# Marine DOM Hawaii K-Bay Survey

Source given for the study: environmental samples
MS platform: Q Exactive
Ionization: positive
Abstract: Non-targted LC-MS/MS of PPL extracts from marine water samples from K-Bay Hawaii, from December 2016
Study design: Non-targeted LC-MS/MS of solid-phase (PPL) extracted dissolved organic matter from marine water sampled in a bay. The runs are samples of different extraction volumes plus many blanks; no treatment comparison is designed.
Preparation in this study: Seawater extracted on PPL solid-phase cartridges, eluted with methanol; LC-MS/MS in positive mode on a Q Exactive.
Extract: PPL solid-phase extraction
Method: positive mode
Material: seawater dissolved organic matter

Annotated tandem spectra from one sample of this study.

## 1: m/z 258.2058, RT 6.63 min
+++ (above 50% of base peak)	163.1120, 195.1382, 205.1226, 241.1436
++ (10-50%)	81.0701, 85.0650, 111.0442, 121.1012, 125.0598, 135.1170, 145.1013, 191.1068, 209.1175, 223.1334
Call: Ion formula C14H28NO3+; adduct and structure open.
Fragment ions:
- 81.0701 C6H9+
- 85.0650 C5H9O+
- 111.0442 C6H7O2+
- 121.1012 C9H13+
- 125.0598 C7H9O2+
- 135.1170 C10H15+
- 145.1013 C11H13+
- 163.1120 C11H15O+ (loss of C3H13NO2)
- 195.1382 C12H19O2+ (loss of C2H9NO)

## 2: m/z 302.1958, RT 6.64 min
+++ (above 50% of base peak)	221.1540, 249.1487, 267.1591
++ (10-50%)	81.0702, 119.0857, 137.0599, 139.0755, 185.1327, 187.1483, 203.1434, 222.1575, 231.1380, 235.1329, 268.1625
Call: Likely formula C15H24O5 ([M+NH4]+, ion C15H28NO5+).
Fragment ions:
- 81.0702 C6H9+
- 119.0857 C9H11+
- 137.0599 C8H9O2+
- 139.0755 C8H11O2+
- 185.1327 C14H17+
- 187.1483 C14H19+
- 203.1434 C14H19O+ (loss of CH9NO4)
- 221.1540 C14H21O2+ (loss of CH7NO3)
- 231.1380 C15H19O2+ (loss of H9NO3)
- 235.1329 C14H19O3+ (loss of CH9NO2)
- 249.1487 C15H21O3+ (loss of 2 H2O + NH3)
- 267.1591 C15H23O4+ (loss of H2O + NH3)

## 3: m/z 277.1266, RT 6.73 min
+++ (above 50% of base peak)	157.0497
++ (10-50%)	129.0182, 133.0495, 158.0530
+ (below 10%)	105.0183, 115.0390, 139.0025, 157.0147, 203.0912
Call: Putatively Triethyl citrate (C12H20O7, [M+H]+): O(CC)C(=O)CC(O)(CC(=O)OCC)C(=O)OCC. Class: Carboxylic acids and derivatives.
Fragment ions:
- 105.0183 C3H5O4+
- 115.0390 C5H7O3+
- 129.0182 C5H5O4+
- 133.0495 C5H9O4+
- 157.0497 C7H9O4+
- 203.0912 C9H15O5+ (loss of C3H6O2)

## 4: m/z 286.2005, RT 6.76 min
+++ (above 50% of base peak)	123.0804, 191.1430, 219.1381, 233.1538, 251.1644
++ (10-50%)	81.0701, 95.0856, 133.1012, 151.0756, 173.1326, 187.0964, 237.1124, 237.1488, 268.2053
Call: Likely formula C15H24O4 ([M+NH4]+, ion C15H28NO4+).
Fragment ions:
- 81.0701 C6H9+
- 95.0856 C7H11+
- 123.0804 C8H11O+
- 133.1012 C10H13+
- 151.0756 C9H11O2+
- 173.1326 C13H17+
- 187.0964 C9H15O4+ (loss of C6H13N)
- 191.1430 C13H19O+ (loss of C2H9NO3)
- 219.1381 C14H19O2+ (loss of CH9NO2)
- 233.1538 C15H21O2+ (loss of 2 H2O + NH3)
- 237.1488 C14H21O3+ (loss of CH7NO)
- 251.1644 C15H23O3+ (loss of H2O + NH3)

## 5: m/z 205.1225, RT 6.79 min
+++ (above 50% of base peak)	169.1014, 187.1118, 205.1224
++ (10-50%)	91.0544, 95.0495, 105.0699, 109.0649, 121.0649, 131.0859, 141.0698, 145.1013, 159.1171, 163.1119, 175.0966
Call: Ion formula C13H17O2+; adduct and structure open.
Fragment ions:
- 91.0544 C7H7+
- 95.0495 C6H7O+
- 105.0699 C8H9+
- 109.0649 C7H9O+ (loss of C6H8O)
- 121.0649 C8H9O+ (loss of C5H8O)
- 131.0859 C10H11+ (loss of C3H6O2)
- 141.0698 C11H9+ (loss of C2H8O2)
- 145.1013 C11H13+ (loss of C2H4O2)
- 159.1171 C12H15+ (loss of CH2O2)
- 163.1119 C11H15O+ (loss of C2H2O)
- 169.1014 C13H13+ (loss of 2 H2O)
- 187.1118 C13H15O+ (loss of H2O)
- 205.1224 C13H17O2+ (precursor)

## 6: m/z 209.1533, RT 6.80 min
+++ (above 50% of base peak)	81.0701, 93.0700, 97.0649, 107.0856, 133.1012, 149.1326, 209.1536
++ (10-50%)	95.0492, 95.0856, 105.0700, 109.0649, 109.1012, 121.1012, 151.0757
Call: Ion formula C13H21O2+; adduct and structure open.
Fragment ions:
- 81.0701 C6H9+
- 93.0700 C7H9+
- 95.0492 C6H7O+
- 95.0856 C7H11+
- 97.0649 C6H9O+
- 105.0700 C8H9+
- 107.0856 C8H11+
- 109.0649 C7H9O+
- 109.1012 C8H13+
- 121.1012 C9H13+ (loss of C4H8O2)
- 133.1012 C10H13+ (loss of C3H8O2)
- 149.1326 C11H17+ (loss of C2H4O2)
- 151.0757 C9H11O2+ (loss of C4H10)
- 209.1536 C13H21O2+ (precursor)

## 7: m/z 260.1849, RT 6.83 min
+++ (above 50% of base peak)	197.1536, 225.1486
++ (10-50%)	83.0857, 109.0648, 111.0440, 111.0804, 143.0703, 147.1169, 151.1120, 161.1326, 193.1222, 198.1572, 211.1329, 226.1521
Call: Likely formula C13H22O4 ([M+NH4]+, ion C13H26NO4+).
Fragment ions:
- 83.0857 C6H11+
- 109.0648 C7H9O+
- 111.0440 C6H7O2+
- 111.0804 C7H11O+
- 143.0703 C7H11O3+
- 147.1169 C11H15+
- 151.1120 C10H15O+
- 161.1326 C12H17+ (loss of CH9NO4)
- 193.1222 C12H17O2+ (loss of CH9NO2)
- 197.1536 C12H21O2+ (loss of CH5NO2)
- 211.1329 C12H19O3+ (loss of CH7NO)
- 225.1486 C13H21O3+ (loss of H2O + NH3)

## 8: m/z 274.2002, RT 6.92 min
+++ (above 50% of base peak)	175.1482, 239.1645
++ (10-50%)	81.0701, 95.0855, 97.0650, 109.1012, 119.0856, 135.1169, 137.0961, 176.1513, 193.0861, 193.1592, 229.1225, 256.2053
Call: Likely formula C14H24O4 ([M+NH4]+, ion C14H28NO4+).
Fragment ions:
- 81.0701 C6H9+
- 95.0855 C7H11+
- 97.0650 C6H9O+
- 109.1012 C8H13+
- 119.0856 C9H11+
- 135.1169 C10H15+
- 137.0961 C9H13O+
- 175.1482 C13H19+ (loss of CH9NO4)
- 193.1592 C13H21O+ (loss of CH7NO3)
- 239.1645 C14H23O3+ (loss of H2O + NH3)

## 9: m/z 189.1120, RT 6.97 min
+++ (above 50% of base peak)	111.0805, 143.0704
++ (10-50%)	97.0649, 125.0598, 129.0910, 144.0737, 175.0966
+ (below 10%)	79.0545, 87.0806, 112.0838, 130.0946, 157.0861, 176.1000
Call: Likely formula C9H16O4 ([M+H]+, ion C9H17O4+).
Fragment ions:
- 79.0545 C6H7+
- 87.0806 C5H11O+
- 97.0649 C6H9O+ (loss of C3H8O3)
- 111.0805 C7H11O+ (loss of C2H6O3)
- 125.0598 C7H9O2+ (loss of C2H8O2)
- 129.0910 C7H13O2+ (loss of C2H4O2)
- 143.0704 C7H11O3+ (loss of C2H6O)
- 157.0861 C8H13O3+ (loss of CH4O)
- 175.0966 C8H15O4+ (loss of CH2)

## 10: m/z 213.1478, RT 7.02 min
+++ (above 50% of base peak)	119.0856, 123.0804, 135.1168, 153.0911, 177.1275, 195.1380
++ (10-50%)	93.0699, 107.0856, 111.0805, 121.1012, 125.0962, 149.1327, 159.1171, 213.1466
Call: Ion formula C12H21O3+; adduct and structure open.
Fragment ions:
- 93.0699 C7H9+
- 107.0856 C8H11+
- 111.0805 C7H11O+
- 119.0856 C9H11+ (loss of C3H10O3)
- 121.1012 C9H13+ (loss of C3H8O3)
- 123.0804 C8H11O+ (loss of C4H10O2)
- 125.0962 C8H13O+ (loss of C4H8O2)
- 135.1168 C10H15+ (loss of C2H6O3)
- 149.1327 C11H17+ (loss of CH2O2 + H2O)
- 153.0911 C9H13O2+ (loss of C3H8O)
- 159.1171 C12H15+ (loss of 3 H2O)
- 177.1275 C12H17O+ (loss of 2 H2O)
- 195.1380 C12H19O2+ (loss of H2O)
- 213.1466 C12H21O3+ (precursor)

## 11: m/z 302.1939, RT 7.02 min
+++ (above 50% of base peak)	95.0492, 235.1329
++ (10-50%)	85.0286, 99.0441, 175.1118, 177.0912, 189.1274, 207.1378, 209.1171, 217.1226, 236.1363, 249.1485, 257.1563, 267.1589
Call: Likely formula C15H24O5 ([M+NH4]+, ion C15H28NO5+).
Fragment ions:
- 85.0286 C4H5O2+
- 95.0492 C6H7O+
- 99.0441 C5H7O2+
- 175.1118 C12H15O+
- 189.1274 C13H17O+
- 207.1378 C13H19O2+ (loss of C2H9NO3)
- 209.1171 C12H17O3+ (loss of C3H11NO2)
- 217.1226 C14H17O2+ (loss of CH11NO3)
- 235.1329 C14H19O3+ (loss of CH9NO2)
- 249.1485 C15H21O3+ (loss of 2 H2O + NH3)
- 267.1589 C15H23O4+ (loss of H2O + NH3)

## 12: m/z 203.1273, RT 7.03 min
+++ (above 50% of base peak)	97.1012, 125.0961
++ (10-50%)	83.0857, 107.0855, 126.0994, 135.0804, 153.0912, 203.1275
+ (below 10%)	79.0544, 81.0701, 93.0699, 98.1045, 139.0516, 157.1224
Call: Level 3: related to the [M+H]+ ion of Azelaic acid, O=C(O)CCCCCCCC(=O)O, with +CH2 (+14.0157 Da). Likely C10H18O4, observed as [M+H]+. Most simply one more CH2 (methylated form or homolog), position undetermined. The formula is firmer than the structure.
Fragment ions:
- 79.0544 C6H7+
- 81.0701 C6H9+
- 83.0857 C6H11+
- 93.0699 C7H9+
- 97.1012 C7H13+
- 107.0855 C8H11+ (loss of C2H8O4)
- 125.0961 C8H13O+ (loss of C2H6O3)
- 135.0804 C9H11O+ (loss of CH8O3)
- 153.0912 C9H13O2+ (loss of CH6O2)
- 157.1224 C9H17O2+ (loss of CH2O2)
- 203.1275 C10H19O4+ (precursor)

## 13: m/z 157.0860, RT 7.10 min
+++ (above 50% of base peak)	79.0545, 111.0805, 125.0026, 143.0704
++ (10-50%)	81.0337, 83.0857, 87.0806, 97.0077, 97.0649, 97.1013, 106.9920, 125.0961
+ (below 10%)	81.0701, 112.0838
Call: Ion formula C8H13O3+; adduct and structure open. Possibly formed in the source.
Fragment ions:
- 79.0545 C6H7+ (loss of C2H6O3)
- 81.0337 C5H5O+ (loss of C3H8O2)
- 81.0701 C6H9+ (loss of C2H4O3)
- 83.0857 C6H11+ (loss of C2H2O3)
- 87.0806 C5H11O+ (loss of C3H2O2)
- 97.0649 C6H9O+ (loss of C2H4O2)
- 111.0805 C7H11O+ (loss of CH2O2)
- 143.0704 C7H11O3+ (loss of CH2)

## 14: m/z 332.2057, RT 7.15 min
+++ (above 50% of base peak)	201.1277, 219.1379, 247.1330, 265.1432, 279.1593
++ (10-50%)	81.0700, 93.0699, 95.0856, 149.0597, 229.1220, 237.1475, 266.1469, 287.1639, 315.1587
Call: Likely formula C16H26O6 ([M+NH4]+, ion C16H30NO6+).
Fragment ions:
- 81.0700 C6H9+
- 93.0699 C7H9+
- 95.0856 C7H11+
- 149.0597 C9H9O2+
- 201.1277 C14H17O+
- 219.1379 C14H19O2+
- 229.1220 C15H17O2+
- 237.1475 C14H21O3+ (loss of C2H9NO3)
- 247.1330 C15H19O3+ (loss of CH11NO3)
- 265.1432 C15H21O4+ (loss of CH9NO2)
- 279.1593 C16H23O4+ (loss of 2 H2O + NH3)

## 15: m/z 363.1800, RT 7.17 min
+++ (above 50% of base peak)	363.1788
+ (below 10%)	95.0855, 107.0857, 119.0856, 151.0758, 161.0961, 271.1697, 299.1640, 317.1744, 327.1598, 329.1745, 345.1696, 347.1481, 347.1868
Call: Ion formula C20H27O6+; adduct and structure open.
Fragment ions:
- 95.0855 C7H11+
- 107.0857 C8H11+
- 119.0856 C9H11+
- 151.0758 C9H11O2+
- 161.0961 C11H13O+
- 271.1697 C18H23O2+ (loss of C2H4O4)
- 299.1640 C19H23O3+ (loss of CH2O2 + H2O)
- 317.1744 C19H25O4+ (loss of CH2O2)
- 327.1598 C20H23O4+ (loss of 2 H2O)
- 345.1696 C20H25O5+ (loss of H2O)
- 347.1481 C19H23O6+ (loss of CH4)
- 363.1788 C20H27O6+ (precursor)

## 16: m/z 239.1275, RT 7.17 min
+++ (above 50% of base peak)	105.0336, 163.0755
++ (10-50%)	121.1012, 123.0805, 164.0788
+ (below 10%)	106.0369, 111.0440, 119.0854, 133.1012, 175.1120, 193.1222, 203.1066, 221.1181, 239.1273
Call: Ion formula C13H19O4+; adduct and structure open. Likely class: Benzene and substituted derivatives.
Fragment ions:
- 105.0336 C7H5O+
- 111.0440 C6H7O2+
- 119.0854 C9H11+
- 121.1012 C9H13+
- 123.0805 C8H11O+
- 133.1012 C10H13+
- 163.0755 C10H11O2+ (loss of C3H8O2)
- 175.1120 C12H15O+ (loss of CH2O2 + H2O)
- 193.1222 C12H17O2+ (loss of CH2O2)
- 203.1066 C13H15O2+ (loss of 2 H2O)
- 221.1181 C13H17O3+ (loss of H2O)
- 239.1273 C13H19O4+ (precursor)

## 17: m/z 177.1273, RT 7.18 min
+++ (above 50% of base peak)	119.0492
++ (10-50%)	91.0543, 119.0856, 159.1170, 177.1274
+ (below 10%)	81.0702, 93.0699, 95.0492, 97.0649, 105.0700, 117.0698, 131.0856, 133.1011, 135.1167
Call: Ion formula C12H17O+; adduct and structure open.
Fragment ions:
- 81.0702 C6H9+ (loss of C6H8O)
- 91.0543 C7H7+ (loss of C5H10O)
- 93.0699 C7H9+ (loss of C5H8O)
- 95.0492 C6H7O+ (loss of C6H10)
- 97.0649 C6H9O+ (loss of C6H8)
- 105.0700 C8H9+ (loss of C4H8O)
- 117.0698 C9H9+ (loss of C3H8O)
- 119.0492 C8H7O+ (loss of C4H10)
- 119.0856 C9H11+ (loss of C3H6O)
- 131.0856 C10H11+ (loss of C2H6O)
- 133.1011 C10H13+ (loss of C2H4O)
- 135.1167 C10H15+ (loss of C2H2O)
- 159.1170 C12H15+ (loss of H2O)
- 177.1274 C12H17O+ (precursor)

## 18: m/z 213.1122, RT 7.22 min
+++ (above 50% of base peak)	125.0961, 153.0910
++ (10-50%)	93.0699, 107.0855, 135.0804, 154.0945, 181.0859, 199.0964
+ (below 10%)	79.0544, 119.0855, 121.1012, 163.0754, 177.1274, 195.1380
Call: Ion formula C11H17O4+; adduct and structure open. Possibly formed in the source.
Fragment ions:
- 79.0544 C6H7+
- 93.0699 C7H9+
- 107.0855 C8H11+
- 119.0855 C9H11+ (loss of C2H6O4)
- 121.1012 C9H13+ (loss of C2H4O4)
- 125.0961 C8H13O+ (loss of C3H4O3)
- 135.0804 C9H11O+ (loss of C2H6O3)
- 153.0910 C9H13O2+ (loss of C2H4O2)
- 163.0754 C10H11O2+ (loss of CH6O2)
- 181.0859 C10H13O3+ (loss of CH4O)
- 199.0964 C10H15O4+ (loss of CH2)

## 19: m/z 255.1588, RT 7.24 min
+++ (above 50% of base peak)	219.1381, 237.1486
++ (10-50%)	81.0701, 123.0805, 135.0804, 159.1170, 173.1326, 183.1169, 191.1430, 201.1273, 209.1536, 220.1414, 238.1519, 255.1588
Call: Ion formula C14H23O4+; adduct and structure open.
Fragment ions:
- 81.0701 C6H9+
- 123.0805 C8H11O+
- 135.0804 C9H11O+
- 159.1170 C12H15+ (loss of C2H8O4)
- 173.1326 C13H17+ (loss of CH6O4)
- 183.1169 C14H15+ (loss of H8O4)
- 191.1430 C13H19O+ (loss of CH2O2 + H2O)
- 201.1273 C14H17O+ (loss of 3 H2O)
- 209.1536 C13H21O2+ (loss of CH2O2)
- 219.1381 C14H19O2+ (loss of 2 H2O)
- 237.1486 C14H21O3+ (loss of H2O)
- 255.1588 C14H23O4+ (precursor)

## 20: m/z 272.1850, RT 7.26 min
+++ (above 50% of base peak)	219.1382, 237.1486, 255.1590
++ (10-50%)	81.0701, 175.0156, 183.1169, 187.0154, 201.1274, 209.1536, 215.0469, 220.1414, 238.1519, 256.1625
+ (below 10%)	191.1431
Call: Likely formula C14H22O4 ([M+NH4]+, ion C14H26NO4+).
Fragment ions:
- 81.0701 C6H9+
- 183.1169 C14H15+ (loss of H11NO4)
- 191.1431 C13H19O+ (loss of CH7NO3)
- 201.1274 C14H17O+ (loss of H9NO3)
- 209.1536 C13H21O2+ (loss of CH5NO2)
- 219.1382 C14H19O2+ (loss of 2 H2O + NH3)
- 237.1486 C14H21O3+ (loss of H2O + NH3)
- 255.1590 C14H23O4+ (loss of NH3)

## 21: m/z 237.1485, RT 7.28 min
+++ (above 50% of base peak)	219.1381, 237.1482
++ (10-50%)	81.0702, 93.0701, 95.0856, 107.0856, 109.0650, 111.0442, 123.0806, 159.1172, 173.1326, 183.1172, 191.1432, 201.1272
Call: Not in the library, but it fragments like Damsin (C=C1C(=O)OC2C1CCC(C)C1CCC(=O)C12C) offset by -12.0000 = -C. So [M+H]+ of C14H20O3. The formula is firmer than the structure. Possibly an in-source product of 19.
Fragment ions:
- 81.0702 C6H9+
- 93.0701 C7H9+
- 95.0856 C7H11+
- 107.0856 C8H11+
- 109.0650 C7H9O+
- 123.0806 C8H11O+
- 159.1172 C12H15+ (loss of C2H6O3)
- 173.1326 C13H17+ (loss of CH2O2 + H2O)
- 183.1172 C14H15+ (loss of 3 H2O)
- 191.1432 C13H19O+ (loss of CH2O2)
- 201.1272 C14H17O+ (loss of 2 H2O)
- 219.1381 C14H19O2+ (loss of H2O)
- 237.1482 C14H21O3+ (precursor)

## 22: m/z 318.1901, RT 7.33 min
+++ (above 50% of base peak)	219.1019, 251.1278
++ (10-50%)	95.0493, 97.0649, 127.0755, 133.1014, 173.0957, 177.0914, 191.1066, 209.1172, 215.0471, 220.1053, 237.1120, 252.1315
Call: Likely formula C15H24O6 ([M+NH4]+, ion C15H28NO6+).
Fragment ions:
- 95.0493 C6H7O+
- 97.0649 C6H9O+
- 127.0755 C7H11O2+
- 133.1014 C10H13+
- 173.0957 C12H13O+
- 191.1066 C12H15O2+
- 209.1172 C12H17O3+
- 219.1019 C13H15O3+ (loss of C2H13NO3)
- 237.1120 C13H17O4+ (loss of C2H11NO2)
- 251.1278 C14H19O4+ (loss of CH9NO2)

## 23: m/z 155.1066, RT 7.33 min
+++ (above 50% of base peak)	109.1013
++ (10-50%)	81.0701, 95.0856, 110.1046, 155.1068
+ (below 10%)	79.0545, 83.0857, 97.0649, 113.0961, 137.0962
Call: Ion formula C9H15O2+; adduct and structure open.
Fragment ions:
- 81.0701 C6H9+ (loss of C3H6O2)
- 95.0856 C7H11+ (loss of C2H4O2)
- 109.1013 C8H13+ (loss of CH2O2)
- 137.0962 C9H13O+ (loss of H2O)
- 155.1068 C9H15O2+ (precursor)

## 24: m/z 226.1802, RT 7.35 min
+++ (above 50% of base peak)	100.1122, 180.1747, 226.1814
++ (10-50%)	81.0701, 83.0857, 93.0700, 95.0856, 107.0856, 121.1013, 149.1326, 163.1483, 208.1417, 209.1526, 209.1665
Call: Ion formula C13H24NO2+; adduct and structure open.
Fragment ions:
- 81.0701 C6H9+
- 83.0857 C6H11+
- 93.0700 C7H9+
- 95.0856 C7H11+
- 100.1122 C6H14N+
- 107.0856 C8H11+
- 121.1013 C9H13+
- 149.1326 C11H17+ (loss of C2H7NO2)
- 163.1483 C12H19+ (loss of CH5NO2)
- 180.1747 C12H22N+ (loss of CH2O2)
- 209.1526 C13H21O2+ (loss of NH3)
- 226.1814 C13H24NO2+ (precursor)

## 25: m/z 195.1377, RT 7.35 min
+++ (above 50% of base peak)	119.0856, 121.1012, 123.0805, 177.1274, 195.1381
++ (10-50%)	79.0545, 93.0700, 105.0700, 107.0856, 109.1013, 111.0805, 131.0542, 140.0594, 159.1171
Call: Ion formula C12H19O2+; adduct and structure open.
Fragment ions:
- 79.0545 C6H7+
- 93.0700 C7H9+
- 105.0700 C8H9+ (loss of C4H10O2)
- 107.0856 C8H11+ (loss of C4H8O2)
- 109.1013 C8H13+ (loss of C4H6O2)
- 111.0805 C7H11O+ (loss of C5H8O)
- 119.0856 C9H11+ (loss of C3H8O2)
- 121.1012 C9H13+ (loss of C3H6O2)
- 123.0805 C8H11O+ (loss of C4H8O)
- 159.1171 C12H15+ (loss of 2 H2O)
- 177.1274 C12H17O+ (loss of H2O)
- 195.1381 C12H19O2+ (precursor)

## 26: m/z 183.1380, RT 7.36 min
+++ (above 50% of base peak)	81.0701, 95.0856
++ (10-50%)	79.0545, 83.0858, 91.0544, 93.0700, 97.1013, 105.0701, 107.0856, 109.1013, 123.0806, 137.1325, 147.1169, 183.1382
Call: Ion formula C11H19O2+; adduct and structure open.
Fragment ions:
- 79.0545 C6H7+
- 81.0701 C6H9+
- 83.0858 C6H11+
- 91.0544 C7H7+ (loss of C4H12O2)
- 93.0700 C7H9+ (loss of C4H10O2)
- 95.0856 C7H11+ (loss of C4H8O2)
- 97.1013 C7H13+ (loss of C4H6O2)
- 105.0701 C8H9+ (loss of C3H10O2)
- 107.0856 C8H11+ (loss of C3H8O2)
- 109.1013 C8H13+ (loss of C3H6O2)
- 123.0806 C8H11O+ (loss of C3H8O)
- 137.1325 C10H17+ (loss of CH2O2)
- 147.1169 C11H15+ (loss of 2 H2O)
- 183.1382 C11H19O2+ (precursor)

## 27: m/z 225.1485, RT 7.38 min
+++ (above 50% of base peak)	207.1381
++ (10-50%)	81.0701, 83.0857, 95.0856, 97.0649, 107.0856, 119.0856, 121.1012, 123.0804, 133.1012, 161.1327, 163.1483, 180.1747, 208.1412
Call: Ion formula C13H21O3+; adduct and structure open.
Fragment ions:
- 81.0701 C6H9+
- 83.0857 C6H11+
- 95.0856 C7H11+
- 97.0649 C6H9O+
- 107.0856 C8H11+
- 119.0856 C9H11+
- 121.1012 C9H13+
- 123.0804 C8H11O+
- 133.1012 C10H13+ (loss of C3H8O3)
- 161.1327 C12H17+ (loss of CH2O2 + H2O)
- 163.1483 C12H19+ (loss of CH2O3)
- 207.1381 C13H19O2+ (loss of H2O)

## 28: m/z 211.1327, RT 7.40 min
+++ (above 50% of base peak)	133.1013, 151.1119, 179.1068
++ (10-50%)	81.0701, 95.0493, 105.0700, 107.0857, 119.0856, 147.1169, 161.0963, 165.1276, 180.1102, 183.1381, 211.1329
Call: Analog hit: Methyl jasmonate | CCC=CCC1C(=O)CCC1CC(=O)OC | [M+H]+ | delta -14.0157 | -CH2. That gives C12H18O3 ([M+H]+). Suggests one CH2 fewer (demethylated form or lower homolog). The scaffold is a hypothesis.
Fragment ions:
- 81.0701 C6H9+
- 95.0493 C6H7O+
- 105.0700 C8H9+
- 107.0857 C8H11+
- 119.0856 C9H11+ (loss of C3H8O3)
- 133.1013 C10H13+ (loss of C2H6O3)
- 147.1169 C11H15+ (loss of CH2O2 + H2O)
- 151.1119 C10H15O+ (loss of C2H4O2)
- 161.0963 C11H13O+ (loss of CH6O2)
- 165.1276 C11H17O+ (loss of CH2O2)
- 179.1068 C11H15O2+ (loss of CH4O)
- 211.1329 C12H19O3+ (precursor)

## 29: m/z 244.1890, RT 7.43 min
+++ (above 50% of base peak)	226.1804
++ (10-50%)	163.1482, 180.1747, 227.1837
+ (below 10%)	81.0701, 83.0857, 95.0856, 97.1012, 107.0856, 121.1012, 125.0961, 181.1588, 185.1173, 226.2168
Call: Likely formula C13H25NO3 ([M+H]+, ion C13H26NO3+). Likely class: Fatty Acyls.
Fragment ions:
- 81.0701 C6H9+
- 83.0857 C6H11+
- 95.0856 C7H11+
- 97.1012 C7H13+
- 107.0856 C8H11+
- 121.1012 C9H13+
- 125.0961 C8H13O+
- 163.1482 C12H19+ (loss of CH7NO3)
- 180.1747 C12H22N+ (loss of CH2O2 + H2O)
- 181.1588 C12H21O+ (loss of CH5NO2)
- 185.1173 C10H17O3+ (loss of C3H9N)
- 226.1804 C13H24NO2+ (loss of H2O)
Candidates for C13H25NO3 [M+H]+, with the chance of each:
- 13-amino-13-oxotridecanoic acid, NC(=O)CCCCCCCCCCCC(=O)O (in silico), p=21%
- none of these, p=79%

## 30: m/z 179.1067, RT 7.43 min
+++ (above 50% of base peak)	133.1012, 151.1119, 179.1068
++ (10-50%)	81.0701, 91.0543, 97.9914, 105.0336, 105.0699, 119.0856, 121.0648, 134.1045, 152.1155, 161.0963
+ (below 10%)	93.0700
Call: Ion formula C11H15O2+; adduct and structure open. May be an in-source fragment of 28.
Fragment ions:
- 81.0701 C6H9+ (loss of C5H6O2)
- 91.0543 C7H7+ (loss of C4H8O2)
- 93.0700 C7H9+ (loss of C4H6O2)
- 105.0336 C7H5O+ (loss of C4H10O)
- 105.0699 C8H9+ (loss of C3H6O2)
- 119.0856 C9H11+ (loss of C2H4O2)
- 121.0648 C8H9O+ (loss of C3H6O)
- 133.1012 C10H13+ (loss of CH2O2)
- 151.1119 C10H15O+ (loss of CO)
- 161.0963 C11H13O+ (loss of H2O)
- 179.1068 C11H15O2+ (precursor)
